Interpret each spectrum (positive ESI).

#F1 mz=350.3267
52.0681  5%;
57.0530  5%;
57.0706  8% "C4H9+";
63.0327  5%;
71.0862  7% "C5H11+";
89.0601  100%;
101.0113  7%;
133.0858  10%;
151.0960  67% "C6H15O4+";
220.0228  6%
Best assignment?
Ion C19H44NO4+, likely [M+NH4]+ of C19H40O4; structure open. Likely class: Organooxygen compounds. Eluted at 78.5 min.
Candidates for C19H40O4 [M+NH4]+, with the chance of each: 2-[2-(2-tridecoxyethoxy)ethoxy]ethanol, CCCCCCCCCCCCCOCCOCCOCCO, p=50%; 2-[2-(2-tridecan-2-yloxyethoxy)ethoxy]ethanol, CCCCCCCCCCCC(C)OCCOCCOCCO, p=9%; other, p=41%

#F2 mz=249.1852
57.0707  27% "C4H9+";
83.0861  21% "C6H11+";
97.0651  7% "C6H9O+";
109.1014  15% "C8H13+";
137.0594  5% "C8H9O2+";
193.1217  100% "C12H17O2+ loss of C4H8";
249.1834  21% "C16H25O2+ precursor"
What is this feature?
Ion C16H25O2+, likely [M+H]+ of C16H24O2; structure open. Eluted at 78.5 min.

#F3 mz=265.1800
57.0707  21% "C4H9+";
107.0492  100% "C7H7O+";
149.0591  49% "C9H9O2+";
149.0959  9% "C10H13O+";
167.0694  7% "C9H11O3+ loss of C7H14"
What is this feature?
Ion formula C16H25O3+; adduct and structure open. Eluted at 78.6 min.

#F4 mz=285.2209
81.0703  8% "C6H9+";
91.0545  28% "C7H7+";
95.0859  6% "C7H11+";
97.0651  41% "C6H9O+";
105.0700  11% "C8H9+";
107.0857  4% "C8H11+";
117.0699  7% "C9H9+";
121.1010  6% "C9H13+";
133.1009  18% "C10H13+";
145.1009  22% "C11H13+";
147.1164  27% "C11H15+";
165.1270  6% "C11H17O+";
187.1475  10% "C14H19+ loss of C6H10O";
225.1638  4% "C17H21+ loss of C3H8O";
243.1735  100% "C17H23O+ loss of C3H6";
285.2205  12% "C20H29O+ precursor"
Annotation?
Ion formula C20H29O+; adduct and structure open. Likely class: Prenol lipids. Eluted at 78.6 min.

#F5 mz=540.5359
88.0761  4% "C4H10NO+";
256.2625  49% "C16H34NO+";
283.2623  59% "C18H35O2+";
284.2937  72% "C18H38NO+";
302.3044  4% "C18H40NO2+";
311.2934  39% "C20H39O2+";
540.5334  100% "C34H70NO3+ precursor"
Best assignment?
Ion formula C34H70NO3+; adduct and structure open. Eluted at 78.6 min.

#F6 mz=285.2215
81.0703  5% "C6H9+";
91.0546  21% "C7H7+";
95.0860  5% "C7H11+";
97.0651  38% "C6H9O+";
105.0699  9% "C8H9+";
107.0856  6% "C8H11+";
117.0701  6% "C9H9+";
121.1013  7% "C9H13+";
133.1009  15% "C10H13+";
145.1006  16% "C11H13+";
147.1165  26% "C11H15+";
165.1273  5% "C11H17O+";
187.1472  12% "C14H19+ loss of C6H10O";
243.1736  100% "C17H23O+ loss of C3H6";
285.2198  15% "C20H29O+ precursor"
What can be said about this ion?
Ion formula C20H29O+; adduct and structure open. Likely class: Prenol lipids. Eluted at 78.6 min.

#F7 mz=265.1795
57.0707  17% "C4H9+";
107.0493  100% "C7H7O+";
149.0593  53% "C9H9O2+";
149.0957  4% "C10H13O+";
167.0699  6% "C9H11O3+ loss of C7H14"
Identity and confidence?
Ion formula C16H25O3+; adduct and structure open. Eluted at 78.6 min.

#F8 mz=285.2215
81.0705  7% "C6H9+";
91.0546  26% "C7H7+";
97.0651  39% "C6H9O+";
105.0700  12% "C8H9+";
109.0650  6% "C7H9O+";
117.0696  6% "C9H9+";
121.1010  7% "C9H13+";
133.1008  18% "C10H13+";
145.1008  17% "C11H13+";
147.1165  27% "C11H15+";
165.1271  7% "C11H17O+";
187.1475  11% "C14H19+ loss of C6H10O";
225.1629  6% "C17H21+ loss of C3H8O";
243.1735  100% "C17H23O+ loss of C3H6";
285.2205  11% "C20H29O+ precursor"
What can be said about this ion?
Ion formula C20H29O+; adduct and structure open. Likely class: Prenol lipids. Eluted at 78.6 min.

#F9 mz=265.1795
57.0707  14% "C4H9+";
107.0492  100% "C7H7O+";
149.0592  50% "C9H9O2+";
149.0955  4% "C10H13O+";
167.0701  7% "C9H11O3+ loss of C7H14"
What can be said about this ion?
Ion C16H25O3+, likely [M+H]+ of C16H24O3; structure open. Eluted at 78.6 min.
Candidates for C16H24O3 [M+H]+, with the chance of each: CCCCCCCOC(=O)CCc1ccc(O)cc1 (in silico), p=7%; propyl 3-(3-tert-butyl-4-hydroxyphenyl)propanoate, CCCOC(=O)CCc1ccc(O)c(C(C)(C)C)c1, p=4%; other, p=89%

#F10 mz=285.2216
69.0705  4% "C5H9+";
81.0704  9% "C6H9+";
91.0545  28% "C7H7+";
95.0860  6% "C7H11+";
97.0651  46% "C6H9O+";
105.0700  10% "C8H9+";
107.0857  5% "C8H11+";
109.0649  5% "C7H9O+";
117.0697  7% "C9H9+";
121.1010  7% "C9H13+";
131.0852  4% "C10H11+";
133.1008  18% "C10H13+";
145.1007  23% "C11H13+";
147.1165  31% "C11H15+";
165.1268  5% "C11H17O+";
187.1475  8% "C14H19+ loss of C6H10O";
225.1628  5% "C17H21+ loss of C3H8O";
243.1736  100% "C17H23O+ loss of C3H6";
285.2198  12% "C20H29O+ precursor"
Best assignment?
Ion formula C20H29O+; adduct and structure open. Likely class: Prenol lipids. Eluted at 78.6 min.

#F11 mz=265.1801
57.0708  15% "C4H9+";
107.0493  100% "C7H7O+";
149.0594  48% "C9H9O2+";
149.0952  4% "C10H13O+";
167.0699  5% "C9H11O3+ loss of C7H14"
Which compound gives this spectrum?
Ion C16H25O3+, likely [M+H]+ of C16H24O3; structure open. Eluted at 78.6 min.
Candidates for C16H24O3 [M+H]+, with the chance of each: CCCCCCCOC(=O)CCc1ccc(O)cc1 (in silico), p=7%; propyl 3-(3-tert-butyl-4-hydroxyphenyl)propanoate, CCCOC(=O)CCc1ccc(O)c(C(C)(C)C)c1, p=4%; other, p=89%

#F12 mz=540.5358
88.0763  5% "C4H10NO+";
102.0914  4% "C5H12NO+";
256.2625  97% "C16H34NO+";
274.2724  5% "C16H36NO2+";
283.2620  29% "C18H35O2+";
284.2935  34% "C18H38NO+";
311.2932  70% "C20H39O2+";
540.5333  100% "C34H70NO3+ precursor"
What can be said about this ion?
Ion formula C34H70NO3+; adduct and structure open. Eluted at 78.7 min.

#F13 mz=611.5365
70.0659  33% "C4H8N+";
115.0866  100% "C5H11N2O+";
333.2886  6% "C21H37N2O+";
351.3002  15% "C21H39N2O2+";
369.3115  6% "C21H41N2O3+"
Best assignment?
Ion C36H71N2O5+, likely [M+H]+ of C36H70N2O5; structure open. Likely class: Carboxylic acids and derivatives. Eluted at 78.5 min.
Candidates for C36H70N2O5 [M+H]+, with the chance of each: CCCCCCCCCCCCCC(CC(=O)NC(CCCN)C(=O)O)OC(=O)CCCCCCCCCCCC(C)C (in silico), p=8%; CC(C)CCCCCCCCCCCC(=O)OC(CCCCCCCCCCC(C)C)CC(=O)NC(CCCN)C(=O)O (in silico), p=3%; other, p=89%

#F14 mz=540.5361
88.0761  5% "C4H10NO+";
102.0917  4% "C5H12NO+";
256.2624  83% "C16H34NO+";
274.2726  5% "C16H36NO2+";
283.2620  32% "C18H35O2+";
284.2936  38% "C18H38NO+";
311.2932  62% "C20H39O2+";
540.5330  100% "C34H70NO3+ precursor"
Identity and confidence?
Ion formula C34H70NO3+; adduct and structure open. Eluted at 78.6 min.

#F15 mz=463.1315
85.0872  6%;
91.0576  14% "C4H11S+";
167.0554  13%;
185.9157  7%;
196.8513  6%;
223.0628  73%;
225.0427  49%;
285.0084  9%;
299.0608  100%
Which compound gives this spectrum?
Ion formula C23H22F3N2O3S+; adduct and structure open. Eluted at 78.6 min.

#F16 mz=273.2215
52.9891  3%;
109.0646  4% "C7H9O+";
109.1012  14% "C8H13+";
131.0847  4% "C10H11+";
133.1012  18% "C10H13+";
159.1165  8% "C12H15+";
163.1115  30% "C11H15O+";
173.1311  5%;
199.1485  4% "C15H19+ loss of C4H10O";
217.1588  15% "C15H21O+ loss of C4H8";
255.2092  5% "C19H27+ loss of H2O";
273.2203  100% "C19H29O+ precursor"
What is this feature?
Ion formula probably C19H29O+. Eluted at 78.6 min.

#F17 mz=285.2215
69.0706  4% "C5H9+";
81.0703  7% "C6H9+";
91.0545  28% "C7H7+";
95.0858  5% "C7H11+";
97.0651  41% "C6H9O+";
105.0700  12% "C8H9+";
107.0857  4% "C8H11+";
117.0698  7% "C9H9+";
121.1009  6% "C9H13+";
133.1008  20% "C10H13+";
145.1007  21% "C11H13+";
147.1164  30% "C11H15+";
165.1265  7% "C11H17O+";
187.1473  10% "C14H19+ loss of C6H10O";
225.1634  5% "C17H21+ loss of C3H8O";
243.1735  100% "C17H23O+ loss of C3H6";
285.2203  13% "C20H29O+ precursor"
Which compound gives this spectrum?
Ion formula C20H29O+; adduct and structure open. Likely class: Prenol lipids. Eluted at 78.6 min.

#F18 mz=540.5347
88.0762  5% "C4H10NO+";
256.2625  85% "C16H34NO+";
274.2731  4% "C16H36NO2+";
283.2621  42% "C18H35O2+";
284.2937  51% "C18H38NO+";
311.2933  64% "C20H39O2+";
540.5333  100% "C34H70NO3+ precursor"
Annotation?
Ion formula C34H70NO3+; adduct and structure open. Eluted at 78.6 min.

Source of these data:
Organism or sample type: Streptomyces coelicolor
Mass spectrometer: Diones UltiMate 3000
Preparation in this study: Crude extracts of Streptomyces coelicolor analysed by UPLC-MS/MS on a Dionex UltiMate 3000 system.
Data set: Streptomyces data August 2019
